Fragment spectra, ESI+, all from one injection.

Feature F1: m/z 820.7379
806.836 | 61;
645.902 | 64;
611.174 | 43;
603.115 | 40;
549.488 | 1000 C35H65O4+;
547.471 | 234 C35H63O4+;
537.539 | 43;
472.450 | 64;
373.296 | 55;
357.723 | 41;
284.069 | 144;
279.160 | 47 C16H23O4+;
274.254 | 45 C19H32N+;
258.248 | 41
-> Level 3: TG 48:2 | C51H94O6 | [M+NH4]+. Elutes at 1882 s.

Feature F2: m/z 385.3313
284.069 | 190;
273.206 | 96 C15H29O4+ (C8H16 lost);
269.211 | 143 C16H29O3+ (C7H16O lost);
255.195 | 431 C15H27O3+ (C8H18O lost);
241.180 | 258 C14H25O3+ (C9H20O lost);
227.164 | 171 C13H23O3+ (C10H22O lost);
205.136 | 66;
205.051 | 300;
205.041 | 112;
204.966 | 64;
129.055 | 1000 C6H9O3+;
115.039 | 348 C5H7O3+;
111.044 | 253 C6H7O2+;
101.060 | 62 C5H9O2+
-> Ion C23H45O4+, likely [M+H]+ of C23H44O4; structure open. Likely class: Fatty Acyls. Elutes at 1881 s.

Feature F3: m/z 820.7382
806.835 | 76;
795.218 | 56;
645.941 | 87;
588.623 | 56;
587.216 | 54;
549.487 | 1000 C35H65O4+;
547.471 | 187 C35H63O4+;
508.326 | 58;
472.462 | 77;
467.336 | 56 C27H47O6+;
412.653 | 54;
284.069 | 180;
251.214 | 56;
244.015 | 59
-> Lipid: TG 48:2 (C51H94O6, [M+NH4]+). Elutes at 1844 s.

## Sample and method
Source: Chlorella sorokiniana
Instrument: LTQ Orbitrap
Material: culture
Extract: ethyl acetate
Project: Thesis - Chapter 3: Extraction Solvent
MassIVE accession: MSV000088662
